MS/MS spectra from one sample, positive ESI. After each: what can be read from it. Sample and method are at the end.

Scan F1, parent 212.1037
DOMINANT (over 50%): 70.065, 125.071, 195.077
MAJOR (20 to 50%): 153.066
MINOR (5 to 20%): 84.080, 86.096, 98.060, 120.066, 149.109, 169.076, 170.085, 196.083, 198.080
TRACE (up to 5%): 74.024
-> Likely formula C9H13N3O3 ([M+H]+, ion C9H14N3O3+). Likely class: Carboxylic acids and derivatives. Confidence 0.92. Observed at 2.3 min.
Possible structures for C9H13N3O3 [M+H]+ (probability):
- 0.12 NC(=O)CC1NC(=O)C2CCCN2C1=O (in silico)
- 0.88 other
Fragment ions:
- 70.065: C4H8N+
- 74.024: C2H4NO2+
- 84.080: C5H10N+
- 86.096: C5H12N+
- 98.060: C5H8NO+
- 120.066: C4H10NO3+
- 125.071: C6H9N2O+
- 153.066: C7H9N2O2+
- 195.077: C9H11N2O3+

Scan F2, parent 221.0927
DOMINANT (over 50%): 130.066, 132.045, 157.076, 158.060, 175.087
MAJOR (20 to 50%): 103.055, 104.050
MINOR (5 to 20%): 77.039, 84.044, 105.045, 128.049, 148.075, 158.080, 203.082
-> Likely formula C11H12N2O3 ([M+H]+, ion C11H13N2O3+). Likely class: Indoles and derivatives. Confidence 0.97. Observed at 2.3 min.
Possible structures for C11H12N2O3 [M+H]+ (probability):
- 0.26 Oxindolylalanine, NC(CC1C(=O)Nc2ccccc21)C(=O)O
- 0.05 2-amino-3-(3-hydroxyindol-3-yl)propanoic acid, NC(CC1(O)C=Nc2ccccc21)C(=O)O
- 0.04 2-(3-amino-2-oxo-3,4-dihydro-1H-quinolin-4-yl)acetic acid, NC1C(=O)Nc2ccccc2C1CC(=O)O
- 0.03 NC1CC2(O)C(O)c3ccccc3N2C1=O (in silico)
- 0.62 other
Fragment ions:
- 77.039: C6H5+
- 84.044: C4H6NO+
- 103.055: C8H7+
- 104.050: C7H6N+
- 105.045: C6H5N2+
- 128.049: C9H6N+
- 130.066: C9H8N+
- 132.045: C8H6NO+
- 148.075: C9H10NO+
- 157.076: C10H9N2+
- 158.060: C10H8NO+
- 175.087: C10H11N2O+
- 203.082: C11H11N2O2+

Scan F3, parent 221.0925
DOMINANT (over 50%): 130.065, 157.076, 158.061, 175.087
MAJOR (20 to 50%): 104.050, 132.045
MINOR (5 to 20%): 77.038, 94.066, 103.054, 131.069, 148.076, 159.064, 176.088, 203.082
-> Likely formula C11H12N2O3 ([M+H]+, ion C11H13N2O3+). Likely class: Indoles and derivatives. Confidence 0.98. Observed at 2.3 min.
Possible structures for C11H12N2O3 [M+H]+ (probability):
- 0.26 Oxindolylalanine, NC(CC1C(=O)Nc2ccccc21)C(=O)O
- 0.05 2-amino-3-(3-hydroxyindol-3-yl)propanoic acid, NC(CC1(O)C=Nc2ccccc21)C(=O)O
- 0.04 2-(3-amino-2-oxo-3,4-dihydro-1H-quinolin-4-yl)acetic acid, NC1C(=O)Nc2ccccc2C1CC(=O)O
- 0.03 NC1CC2(O)C(O)c3ccccc3N2C1=O (in silico)
- 0.62 other
Fragment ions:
- 77.038: C6H5+
- 94.066: C6H8N+
- 103.054: C8H7+
- 104.050: C7H6N+
- 130.065: C9H8N+
- 132.045: C8H6NO+
- 148.076: C9H10NO+
- 157.076: C10H9N2+
- 158.061: C10H8NO+
- 175.087: C10H11N2O+
- 203.082: C11H11N2O2+

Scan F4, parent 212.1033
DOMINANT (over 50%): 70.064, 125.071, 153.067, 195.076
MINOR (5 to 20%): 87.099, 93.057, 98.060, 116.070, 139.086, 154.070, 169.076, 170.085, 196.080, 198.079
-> Likely formula C9H13N3O3 ([M+H]+, ion C9H14N3O3+). Likely class: Carboxylic acids and derivatives. Confidence 0.93. Observed at 2.3 min.
Possible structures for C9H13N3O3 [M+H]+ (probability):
- 0.12 NC(=O)CC1NC(=O)C2CCCN2C1=O (in silico)
- 0.88 other
Fragment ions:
- 70.064: C4H8N+
- 98.060: C5H8NO+
- 116.070: C5H10NO2+
- 125.071: C6H9N2O+
- 153.067: C7H9N2O2+
- 195.076: C9H11N2O3+

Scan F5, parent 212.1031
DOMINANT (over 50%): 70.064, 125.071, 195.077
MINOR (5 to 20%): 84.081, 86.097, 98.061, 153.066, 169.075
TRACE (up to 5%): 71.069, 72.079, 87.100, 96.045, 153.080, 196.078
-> Likely formula C9H13N3O3 ([M+H]+, ion C9H14N3O3+). Confidence 0.94. Observed at 2.3 min.
Possible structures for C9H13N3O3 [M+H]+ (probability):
- 0.12 NC(=O)CC1NC(=O)C2CCCN2C1=O (in silico)
- 0.88 other
Fragment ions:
- 70.064: C4H8N+
- 84.081: C5H10N+
- 86.097: C5H12N+
- 98.061: C5H8NO+
- 125.071: C6H9N2O+
- 153.066: C7H9N2O2+
- 195.077: C9H11N2O3+

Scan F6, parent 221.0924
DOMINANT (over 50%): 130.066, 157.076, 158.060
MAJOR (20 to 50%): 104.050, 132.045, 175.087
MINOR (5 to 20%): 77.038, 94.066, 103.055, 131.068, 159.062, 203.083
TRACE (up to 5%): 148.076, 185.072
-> Likely formula C11H12N2O3 ([M+H]+, ion C11H13N2O3+). Likely class: Indoles and derivatives. Confidence 0.99. Observed at 2.3 min.
Possible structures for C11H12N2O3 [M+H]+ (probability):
- 0.26 Oxindolylalanine, NC(CC1C(=O)Nc2ccccc21)C(=O)O
- 0.05 2-amino-3-(3-hydroxyindol-3-yl)propanoic acid, NC(CC1(O)C=Nc2ccccc21)C(=O)O
- 0.04 2-(3-amino-2-oxo-3,4-dihydro-1H-quinolin-4-yl)acetic acid, NC1C(=O)Nc2ccccc2C1CC(=O)O
- 0.03 NC1CC2(O)C(O)c3ccccc3N2C1=O (in silico)
- 0.62 other
Fragment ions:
- 77.038: C6H5+
- 94.066: C6H8N+
- 103.055: C8H7+
- 104.050: C7H6N+
- 130.066: C9H8N+
- 132.045: C8H6NO+
- 148.076: C9H10NO+
- 157.076: C10H9N2+
- 158.060: C10H8NO+
- 175.087: C10H11N2O+
- 185.072: C11H9N2O+
- 203.083: C11H11N2O2+

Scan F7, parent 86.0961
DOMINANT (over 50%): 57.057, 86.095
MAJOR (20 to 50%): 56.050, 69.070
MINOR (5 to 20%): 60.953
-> Composition C5H12N+; not identified further. May be an in-source fragment. Confidence 0.95. Observed at 2.3 min.
Fragment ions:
- 56.050: C3H6N+
- 69.070: C5H9+

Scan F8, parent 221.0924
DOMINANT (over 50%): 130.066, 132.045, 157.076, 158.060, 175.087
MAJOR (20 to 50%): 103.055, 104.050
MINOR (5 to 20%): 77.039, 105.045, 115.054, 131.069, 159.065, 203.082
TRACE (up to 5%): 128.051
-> Likely formula C11H12N2O3 ([M+H]+, ion C11H13N2O3+). Confidence 0.99. Observed at 2.3 min.
Possible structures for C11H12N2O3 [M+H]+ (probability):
- 0.26 Oxindolylalanine, NC(CC1C(=O)Nc2ccccc21)C(=O)O
- 0.05 2-amino-3-(3-hydroxyindol-3-yl)propanoic acid, NC(CC1(O)C=Nc2ccccc21)C(=O)O
- 0.04 2-(3-amino-2-oxo-3,4-dihydro-1H-quinolin-4-yl)acetic acid, NC1C(=O)Nc2ccccc2C1CC(=O)O
- 0.03 NC1CC2(O)C(O)c3ccccc3N2C1=O (in silico)
- 0.62 other
Fragment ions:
- 77.039: C6H5+
- 103.055: C8H7+
- 104.050: C7H6N+
- 105.045: C6H5N2+
- 115.054: C9H7+
- 130.066: C9H8N+
- 132.045: C8H6NO+
- 157.076: C10H9N2+
- 158.060: C10H8NO+
- 175.087: C10H11N2O+
- 203.082: C11H11N2O2+

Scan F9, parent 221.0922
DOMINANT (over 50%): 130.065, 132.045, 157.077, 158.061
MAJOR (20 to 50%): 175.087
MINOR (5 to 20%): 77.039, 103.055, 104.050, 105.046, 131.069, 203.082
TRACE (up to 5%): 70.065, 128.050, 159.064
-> Likely formula C11H12N2O3 ([M+H]+, ion C11H13N2O3+). Likely class: Indoles and derivatives. Confidence 0.99. Observed at 2.3 min.
Possible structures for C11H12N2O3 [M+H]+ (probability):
- 0.26 Oxindolylalanine, NC(CC1C(=O)Nc2ccccc21)C(=O)O
- 0.05 2-amino-3-(3-hydroxyindol-3-yl)propanoic acid, NC(CC1(O)C=Nc2ccccc21)C(=O)O
- 0.04 2-(3-amino-2-oxo-3,4-dihydro-1H-quinolin-4-yl)acetic acid, NC1C(=O)Nc2ccccc2C1CC(=O)O
- 0.03 NC1CC2(O)C(O)c3ccccc3N2C1=O (in silico)
- 0.62 other
Fragment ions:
- 77.039: C6H5+
- 103.055: C8H7+
- 104.050: C7H6N+
- 105.046: C6H5N2+
- 128.050: C9H6N+
- 130.065: C9H8N+
- 132.045: C8H6NO+
- 157.077: C10H9N2+
- 158.061: C10H8NO+
- 175.087: C10H11N2O+
- 203.082: C11H11N2O2+

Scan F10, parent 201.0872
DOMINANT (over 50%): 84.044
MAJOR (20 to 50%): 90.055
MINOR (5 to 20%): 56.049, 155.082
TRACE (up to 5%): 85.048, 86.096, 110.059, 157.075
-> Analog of Pyroglutamylglycine (O=C(O)CNC(=O)C1CCC(=O)N1); mass difference +14.0157, +CH2. So [M+H]+ of C8H12N2O4. Treat the relationship as a lead only. Observed at 2.3 min.
Fragment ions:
- 56.049: C3H6N+
- 84.044: C4H6NO+
- 90.055: C3H8NO2+
- 110.059: C6H8NO+
- 155.082: C7H11N2O2+

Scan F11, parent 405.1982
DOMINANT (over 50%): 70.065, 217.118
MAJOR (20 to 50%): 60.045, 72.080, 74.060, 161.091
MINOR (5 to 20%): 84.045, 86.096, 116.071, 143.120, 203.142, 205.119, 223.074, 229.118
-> Likely formula C16H28N4O8 ([M+H]+, ion C16H29N4O8+). Confidence 0.96. Observed at 2.4 min.
Possible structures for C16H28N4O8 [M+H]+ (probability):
- 0.11 CC(O)C(NC(=O)C1CCCN1C(=O)C(NC(=O)C(N)CO)C(C)O)C(=O)O (in silico)
- 0.89 other
Fragment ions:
- 60.045: C2H6NO+
- 70.065: C4H8N+
- 72.080: C4H10N+
- 74.060: C3H8NO+
- 84.045: C4H6NO+
- 86.096: C5H12N+
- 116.071: C5H10NO2+
- 203.142: C12H17N3+•
- 205.119: C8H17N2O4+
- 217.118: C9H17N2O4+
- 229.118: C10H17N2O4+

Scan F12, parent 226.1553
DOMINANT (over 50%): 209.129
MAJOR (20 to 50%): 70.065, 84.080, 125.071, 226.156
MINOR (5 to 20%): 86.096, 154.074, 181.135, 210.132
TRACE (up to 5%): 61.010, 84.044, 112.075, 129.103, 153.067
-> Likely formula C11H19N3O2 ([M+H]+, ion C11H20N3O2+). Confidence 0.81. Observed at 2.4 min.
Possible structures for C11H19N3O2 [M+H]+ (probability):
- 0.30 NCCCCC1NC(=O)C2CCCN2C1=O
- 0.70 other
Fragment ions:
- 70.065: C4H8N+
- 84.080: C5H10N+
- 86.096: C5H12N+
- 125.071: C6H9N2O+
- 209.129: C11H17N2O2+
- 226.156: C11H20N3O2+ precursor

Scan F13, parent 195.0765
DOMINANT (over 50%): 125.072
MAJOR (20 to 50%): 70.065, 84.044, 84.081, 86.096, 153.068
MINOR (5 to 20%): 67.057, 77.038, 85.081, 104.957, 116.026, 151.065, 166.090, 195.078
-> Composition C9H11N2O3+; not identified further. Confidence 0.98. Observed at 2.4 min.
Fragment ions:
- 70.065: C4H8N+
- 77.038: C6H5+
- 84.044: C4H6NO+
- 125.072: C6H9N2O+
- 195.078: C9H11N2O3+ precursor

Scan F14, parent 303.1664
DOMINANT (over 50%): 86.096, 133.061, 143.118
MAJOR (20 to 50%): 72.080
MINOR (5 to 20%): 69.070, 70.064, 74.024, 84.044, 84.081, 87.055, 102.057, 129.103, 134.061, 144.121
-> Likely formula C12H22N4O5 ([M+H]+, ion C12H23N4O5+). Likely class: Polypeptides. Confidence 0.97. Observed at 2.4 min.
Possible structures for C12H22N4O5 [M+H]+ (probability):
- 0.11 Gly-Leu-Asn, CC(C)CC(NC(=O)CN)C(=O)NC(CC(N)=O)C(=O)O
- 0.04 Gly-Ile-Asn, CCC(C)C(NC(=O)CN)C(=O)NC(CC(N)=O)C(=O)O
- 0.85 other
Fragment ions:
- 69.070: C5H9+
- 74.024: C2H4NO2+
- 84.044: C4H6NO+
- 84.081: C5H10N+
- 86.096: C5H12N+
- 87.055: C3H7N2O+
- 129.103: C6H13N2O+
- 133.061: C4H9N2O3+
- 134.061: C8H8NO+
- 143.118: C7H15N2O+

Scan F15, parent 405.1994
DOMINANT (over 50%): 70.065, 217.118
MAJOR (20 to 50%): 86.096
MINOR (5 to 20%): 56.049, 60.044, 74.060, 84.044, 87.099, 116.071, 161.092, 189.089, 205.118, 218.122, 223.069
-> Likely formula C16H28N4O8 ([M+H]+, ion C16H29N4O8+). Likely class: Polypeptides. Confidence 0.95. Observed at 2.4 min.
Possible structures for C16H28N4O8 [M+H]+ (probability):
- 0.18 CC(O)C(NC(=O)C1CCCN1C(=O)C(NC(=O)C(N)CO)C(C)O)C(=O)O (in silico)
- 0.82 other
Fragment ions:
- 56.049: C3H6N+
- 60.044: C2H6NO+
- 70.065: C4H8N+
- 74.060: C3H8NO+
- 84.044: C4H6NO+
- 86.096: C5H12N+
- 116.071: C5H10NO2+
- 161.092: C6H13N2O3+
- 205.118: C8H17N2O4+
- 217.118: C9H17N2O4+

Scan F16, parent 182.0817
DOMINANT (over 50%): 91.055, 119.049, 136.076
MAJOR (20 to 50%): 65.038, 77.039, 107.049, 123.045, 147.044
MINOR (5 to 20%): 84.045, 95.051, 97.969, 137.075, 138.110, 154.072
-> Formula C9H11NO3, ion [M+H]+. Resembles Tyrosine (NC(Cc1ccc(O)cc1)C(=O)O) but not peak for peak; possibly an isomer. Observed at 2.4 min.
Fragment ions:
- 65.038: C5H5+
- 77.039: C6H5+
- 91.055: C7H7+
- 107.049: C7H7O+
- 119.049: C8H7O+
- 123.045: C7H7O2+
- 136.076: C8H10NO+
- 147.044: C9H7O2+

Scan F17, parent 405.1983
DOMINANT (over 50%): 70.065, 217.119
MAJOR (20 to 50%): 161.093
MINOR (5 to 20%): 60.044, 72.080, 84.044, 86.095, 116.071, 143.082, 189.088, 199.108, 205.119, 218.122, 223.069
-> Likely formula C16H28N4O8 ([M+H]+, ion C16H29N4O8+). Likely class: Polypeptides. Confidence 0.96. Observed at 2.4 min.
Possible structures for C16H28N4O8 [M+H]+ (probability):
- 0.18 CC(O)C(NC(=O)C1CCCN1C(=O)C(NC(=O)C(N)CO)C(C)O)C(=O)O (in silico)
- 0.82 other
Fragment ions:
- 60.044: C2H6NO+
- 70.065: C4H8N+
- 72.080: C4H10N+
- 84.044: C4H6NO+
- 116.071: C5H10NO2+
- 143.082: C6H11N2O2+
- 161.093: C6H13N2O3+
- 189.088: C7H13N2O4+
- 199.108: C9H15N2O3+
- 205.119: C8H17N2O4+
- 217.119: C9H17N2O4+

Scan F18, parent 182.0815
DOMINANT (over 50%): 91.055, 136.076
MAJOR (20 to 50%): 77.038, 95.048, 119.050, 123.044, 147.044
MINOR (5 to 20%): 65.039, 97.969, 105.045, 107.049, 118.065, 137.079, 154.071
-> [M+H]+ of C9H11NO3. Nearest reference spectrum Tyrosine, NC(Cc1ccc(O)cc1)C(=O)O; the fit is partial, so an isomer is as likely. Observed at 2.4 min.
Fragment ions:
- 65.039: C5H5+
- 77.038: C6H5+
- 91.055: C7H7+
- 95.048: C6H7O+
- 107.049: C7H7O+
- 118.065: C8H8N+
- 119.050: C8H7O+
- 123.044: C7H7O2+
- 136.076: C8H10NO+
- 147.044: C9H7O2+

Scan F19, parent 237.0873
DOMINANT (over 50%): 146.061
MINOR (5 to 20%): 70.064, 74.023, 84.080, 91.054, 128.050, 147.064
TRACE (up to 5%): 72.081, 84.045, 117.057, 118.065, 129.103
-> Likely formula C11H12N2O4 ([M+H]+, ion C11H13N2O4+). Confidence 0.99. Observed at 2.4 min.
Possible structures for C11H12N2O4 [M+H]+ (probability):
- 0.30 3-(3-hydroxy-2-oxo-2,3-dihydro-1H-indol-3-yl)-alanine, NC(CC1(O)C(=O)Nc2ccccc21)C(=O)O
- 0.09 O=C(O)C1CC2c3ccccc3N(O)C2(O)N1
- 0.05 O=C(O)C1CC2(O)c3cccc(O)c3NC2N1
- 0.05 2-amino-3-[(3S)-3-hydroperoxyindol-3-yl]propanoic acid, NC(CC1(OO)C=Nc2ccccc21)C(=O)O
- 0.05 2-amino-3-(1-hydroxy-2-oxo-3H-indol-3-yl)propanoic acid, NC(CC1C(=O)N(O)c2ccccc21)C(=O)O
- 0.46 other
Fragment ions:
- 70.064: C4H8N+
- 74.023: C2H4NO2+
- 84.080: C5H10N+
- 91.054: C7H7+
- 128.050: C9H6N+
- 146.061: C9H8NO+

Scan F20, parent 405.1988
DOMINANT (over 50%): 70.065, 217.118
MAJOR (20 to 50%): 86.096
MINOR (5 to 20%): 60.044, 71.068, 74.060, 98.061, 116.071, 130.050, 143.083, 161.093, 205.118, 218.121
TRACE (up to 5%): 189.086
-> Likely formula C16H28N4O8 ([M+H]+, ion C16H29N4O8+). Likely class: Polypeptides. Confidence 0.95. Observed at 2.4 min.
Possible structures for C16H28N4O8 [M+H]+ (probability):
- 0.18 CC(O)C(NC(=O)C1CCCN1C(=O)C(NC(=O)C(N)CO)C(C)O)C(=O)O (in silico)
- 0.82 other
Fragment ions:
- 70.065: C4H8N+
- 74.060: C3H8NO+
- 86.096: C5H12N+
- 98.061: C5H8NO+
- 116.071: C5H10NO2+
- 130.050: C5H8NO3+
- 143.083: C6H11N2O2+
- 205.118: C8H17N2O4+
- 217.118: C9H17N2O4+

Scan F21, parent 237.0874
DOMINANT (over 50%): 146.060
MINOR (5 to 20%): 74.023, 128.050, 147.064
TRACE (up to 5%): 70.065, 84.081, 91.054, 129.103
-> Likely formula C11H12N2O4 ([M+H]+, ion C11H13N2O4+). Confidence 0.99. Observed at 2.4 min.
Possible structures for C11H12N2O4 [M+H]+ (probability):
- 0.30 3-(3-hydroxy-2-oxo-2,3-dihydro-1H-indol-3-yl)-alanine, NC(CC1(O)C(=O)Nc2ccccc21)C(=O)O
- 0.09 O=C(O)C1CC2c3ccccc3N(O)C2(O)N1
- 0.05 O=C(O)C1CC2(O)c3cccc(O)c3NC2N1
- 0.05 2-amino-3-[(3S)-3-hydroperoxyindol-3-yl]propanoic acid, NC(CC1(OO)C=Nc2ccccc21)C(=O)O
- 0.05 2-amino-3-(1-hydroxy-2-oxo-3H-indol-3-yl)propanoic acid, NC(CC1C(=O)N(O)c2ccccc21)C(=O)O
- 0.46 other
Fragment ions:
- 70.065: C4H8N+
- 74.023: C2H4NO2+
- 84.081: C5H10N+
- 91.054: C7H7+
- 128.050: C9H6N+
- 146.060: C9H8NO+

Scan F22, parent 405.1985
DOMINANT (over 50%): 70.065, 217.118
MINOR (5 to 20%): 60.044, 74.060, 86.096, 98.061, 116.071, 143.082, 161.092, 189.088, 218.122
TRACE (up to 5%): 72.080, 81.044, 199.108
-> Likely formula C16H28N4O8 ([M+H]+, ion C16H29N4O8+). Confidence 0.98. Observed at 2.4 min.
Possible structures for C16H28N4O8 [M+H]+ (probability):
- 0.18 CC(O)C(NC(=O)C1CCCN1C(=O)C(NC(=O)C(N)CO)C(C)O)C(=O)O (in silico)
- 0.82 other
Fragment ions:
- 60.044: C2H6NO+
- 70.065: C4H8N+
- 74.060: C3H8NO+
- 86.096: C5H12N+
- 98.061: C5H8NO+
- 116.071: C5H10NO2+
- 143.082: C6H11N2O2+
- 161.092: C6H13N2O3+
- 199.108: C9H15N2O3+
- 217.118: C9H17N2O4+

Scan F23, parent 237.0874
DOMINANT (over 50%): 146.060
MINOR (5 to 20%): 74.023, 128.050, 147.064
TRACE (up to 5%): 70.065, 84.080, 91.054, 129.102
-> Likely formula C11H12N2O4 ([M+H]+, ion C11H13N2O4+). Confidence 0.99. Observed at 2.4 min.
Possible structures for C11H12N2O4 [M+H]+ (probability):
- 0.30 3-(3-hydroxy-2-oxo-2,3-dihydro-1H-indol-3-yl)-alanine, NC(CC1(O)C(=O)Nc2ccccc21)C(=O)O
- 0.09 O=C(O)C1CC2c3ccccc3N(O)C2(O)N1
- 0.05 O=C(O)C1CC2(O)c3cccc(O)c3NC2N1
- 0.05 2-amino-3-[(3S)-3-hydroperoxyindol-3-yl]propanoic acid, NC(CC1(OO)C=Nc2ccccc21)C(=O)O
- 0.05 2-amino-3-(1-hydroxy-2-oxo-3H-indol-3-yl)propanoic acid, NC(CC1C(=O)N(O)c2ccccc21)C(=O)O
- 0.46 other
Fragment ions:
- 70.065: C4H8N+
- 74.023: C2H4NO2+
- 91.054: C7H7+
- 128.050: C9H6N+
- 146.060: C9H8NO+

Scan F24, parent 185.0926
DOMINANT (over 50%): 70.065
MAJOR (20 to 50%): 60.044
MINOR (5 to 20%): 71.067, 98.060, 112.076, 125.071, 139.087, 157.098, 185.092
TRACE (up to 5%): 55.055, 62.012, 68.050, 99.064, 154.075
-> Composition C8H13N2O3+; not identified further. Likely class: Carboxylic acids and derivatives. Confidence 1.00. Observed at 2.5 min.
Possible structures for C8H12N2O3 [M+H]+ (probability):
- 0.47 O=C1NC(CO)C(=O)N2CCCC12
- 0.53 other
Fragment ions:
- 60.044: C2H6NO+
- 70.065: C4H8N+
- 98.060: C5H8NO+
- 112.076: C6H10NO+
- 125.071: C6H9N2O+
- 139.087: C7H11N2O+
- 157.098: C7H13N2O2+
- 185.092: C8H13N2O3+ precursor

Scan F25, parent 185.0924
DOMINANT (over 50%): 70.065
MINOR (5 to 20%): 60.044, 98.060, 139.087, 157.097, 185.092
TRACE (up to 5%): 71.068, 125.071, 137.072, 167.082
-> Composition C8H13N2O3+; not identified further. Likely class: Carboxylic acids and derivatives. Confidence 1.00. Observed at 2.5 min.
Possible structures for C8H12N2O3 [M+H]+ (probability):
- 0.47 O=C1NC(CO)C(=O)N2CCCC12
- 0.53 other
Fragment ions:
- 60.044: C2H6NO+
- 70.065: C4H8N+
- 98.060: C5H8NO+
- 139.087: C7H11N2O+
- 157.097: C7H13N2O2+
- 185.092: C8H13N2O3+ precursor

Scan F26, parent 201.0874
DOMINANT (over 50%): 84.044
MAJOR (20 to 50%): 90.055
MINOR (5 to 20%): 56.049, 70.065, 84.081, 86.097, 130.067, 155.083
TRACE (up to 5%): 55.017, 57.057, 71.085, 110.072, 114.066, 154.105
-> Composition C8H13N2O4+; not identified further. Likely class: Carboxylic acids and derivatives. Confidence 1.00. Observed at 2.5 min.
Possible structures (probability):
- 0.39 2-[[(2S)-5-oxopyrrolidine-2-carbonyl]amino]propanoic acid, CC(NC(=O)C1CCC(=O)N1)C(=O)O as [M+H]+
- 0.10 r-glutamyl alanine, CC(NC(=O)C(N)CCC(=O)O)C(=O)O as [M+H-H2O]+
- 0.51 other
Fragment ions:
- 56.049: C3H6N+
- 70.065: C4H8N+
- 84.044: C4H6NO+
- 84.081: C5H10N+
- 86.097: C5H12N+
- 90.055: C3H8NO2+

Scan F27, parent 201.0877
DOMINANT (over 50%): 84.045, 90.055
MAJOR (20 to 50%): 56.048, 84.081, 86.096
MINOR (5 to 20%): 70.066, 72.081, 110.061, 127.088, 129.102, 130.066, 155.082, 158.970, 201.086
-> Composition C8H13N2O4+; not identified further. Likely class: Carboxylic acids and derivatives. Confidence 0.92. Observed at 2.5 min.
Fragment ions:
- 70.066: C4H8N+
- 72.081: C4H10N+
- 84.045: C4H6NO+
- 84.081: C5H10N+
- 86.096: C5H12N+
- 90.055: C3H8NO2+
- 110.061: C6H8NO+
- 129.102: C6H13N2O+
- 155.082: C7H11N2O2+
- 201.086: C8H13N2O4+ precursor

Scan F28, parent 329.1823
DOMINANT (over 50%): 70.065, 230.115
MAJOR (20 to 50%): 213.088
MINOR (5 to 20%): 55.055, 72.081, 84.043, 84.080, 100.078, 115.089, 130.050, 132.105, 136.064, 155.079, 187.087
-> Likely formula C14H24N4O5 ([M+H]+, ion C14H25N4O5+). Confidence 0.91. Observed at 2.5 min.
Possible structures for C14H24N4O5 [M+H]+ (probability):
- 0.59 Val-Pro-Asn, CC(C)C(N)C(=O)N1CCCC1C(=O)NC(CC(N)=O)C(=O)O
- 0.41 other
Fragment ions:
- 55.055: C4H7+
- 70.065: C4H8N+
- 72.081: C4H10N+
- 130.050: C5H8NO3+
- 136.064: C7H8N2O+•
- 187.087: C11H11N2O+
- 213.088: C9H13N2O4+

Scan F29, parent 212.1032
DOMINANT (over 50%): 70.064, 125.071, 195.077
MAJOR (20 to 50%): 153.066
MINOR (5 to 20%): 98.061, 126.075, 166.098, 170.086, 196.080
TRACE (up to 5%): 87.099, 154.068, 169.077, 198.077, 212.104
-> Likely formula C9H13N3O3 ([M+H]+, ion C9H14N3O3+). Confidence 0.95. Observed at 2.5 min.
Possible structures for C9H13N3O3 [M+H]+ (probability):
- 0.12 NC(=O)CC1NC(=O)C2CCCN2C1=O (in silico)
- 0.88 other
Fragment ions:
- 70.064: C4H8N+
- 98.061: C5H8NO+
- 125.071: C6H9N2O+
- 153.066: C7H9N2O2+
- 166.098: C8H12N3O+
- 195.077: C9H11N2O3+
- 212.104: C9H14N3O3+ precursor

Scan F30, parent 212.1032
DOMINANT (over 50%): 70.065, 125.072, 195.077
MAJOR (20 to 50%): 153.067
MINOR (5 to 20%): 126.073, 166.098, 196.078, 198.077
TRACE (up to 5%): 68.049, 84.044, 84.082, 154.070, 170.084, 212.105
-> Likely formula C9H13N3O3 ([M+H]+, ion C9H14N3O3+). Likely class: Carboxylic acids and derivatives. Confidence 0.94. Observed at 2.5 min.
Possible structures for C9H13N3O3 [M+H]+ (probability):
- 0.12 NC(=O)CC1NC(=O)C2CCCN2C1=O (in silico)
- 0.88 other
Fragment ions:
- 70.065: C4H8N+
- 125.072: C6H9N2O+
- 153.067: C7H9N2O2+
- 166.098: C8H12N3O+
- 195.077: C9H11N2O3+
- 212.105: C9H14N3O3+ precursor

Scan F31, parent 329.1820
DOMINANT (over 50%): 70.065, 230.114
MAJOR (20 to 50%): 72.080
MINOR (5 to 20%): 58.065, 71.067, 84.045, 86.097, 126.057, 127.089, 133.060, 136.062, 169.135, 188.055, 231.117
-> Likely formula C14H24N4O5 ([M+H]+, ion C14H25N4O5+). Confidence 0.94. Observed at 2.5 min.
Possible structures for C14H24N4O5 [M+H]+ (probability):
- 0.59 Val-Pro-Asn, CC(C)C(N)C(=O)N1CCCC1C(=O)NC(CC(N)=O)C(=O)O
- 0.41 other
Fragment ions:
- 58.065: C3H8N+
- 70.065: C4H8N+
- 72.080: C4H10N+
- 84.045: C4H6NO+
- 86.097: C5H12N+
- 133.060: C4H9N2O3+
- 230.114: C9H16N3O4+

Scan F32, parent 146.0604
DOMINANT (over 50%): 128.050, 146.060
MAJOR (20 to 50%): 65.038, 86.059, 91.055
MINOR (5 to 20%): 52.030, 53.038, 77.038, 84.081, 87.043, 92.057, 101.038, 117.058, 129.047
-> Composition C9H8NO+; not identified further. Likely class: Isoquinolines and derivatives. Confidence 1.00. Observed at 2.5 min.
Fragment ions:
- 53.038: C4H5+
- 65.038: C5H5+
- 77.038: C6H5+
- 91.055: C7H7+
- 101.038: C8H5+
- 117.058: C8H7N+•
- 128.050: C9H6N+
- 146.060: C9H8NO+ precursor

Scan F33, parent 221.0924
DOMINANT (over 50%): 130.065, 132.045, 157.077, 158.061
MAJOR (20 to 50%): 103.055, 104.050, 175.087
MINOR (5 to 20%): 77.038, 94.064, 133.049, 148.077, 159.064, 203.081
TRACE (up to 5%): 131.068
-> Likely formula C11H12N2O3 ([M+H]+, ion C11H13N2O3+). Likely class: Indoles and derivatives. Confidence 1.00. Observed at 2.6 min.
Possible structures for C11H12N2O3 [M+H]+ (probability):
- 0.26 Oxindolylalanine, NC(CC1C(=O)Nc2ccccc21)C(=O)O
- 0.05 2-amino-3-(3-hydroxyindol-3-yl)propanoic acid, NC(CC1(O)C=Nc2ccccc21)C(=O)O
- 0.04 2-(3-amino-2-oxo-3,4-dihydro-1H-quinolin-4-yl)acetic acid, NC1C(=O)Nc2ccccc2C1CC(=O)O
- 0.03 NC1CC2(O)C(O)c3ccccc3N2C1=O (in silico)
- 0.62 other
Fragment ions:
- 77.038: C6H5+
- 103.055: C8H7+
- 104.050: C7H6N+
- 130.065: C9H8N+
- 132.045: C8H6NO+
- 148.077: C9H10NO+
- 157.077: C10H9N2+
- 158.061: C10H8NO+
- 175.087: C10H11N2O+
- 203.081: C11H11N2O2+

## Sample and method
Organism: Pseudomonas aeruginosa
Mass spectrometer: timsTOF Pro
Study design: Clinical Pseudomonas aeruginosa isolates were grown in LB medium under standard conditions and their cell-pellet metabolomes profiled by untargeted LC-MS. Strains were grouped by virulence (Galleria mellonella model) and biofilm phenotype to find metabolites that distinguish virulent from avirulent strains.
Sample: method: reversed-phase C18 LC-MS, ESI positive, timsTOF Pro; strain: isolate MHH16563; time: grown to OD600 about 2; medium: LB medium; material: bacterial cell pellet; extract: methanol
Title: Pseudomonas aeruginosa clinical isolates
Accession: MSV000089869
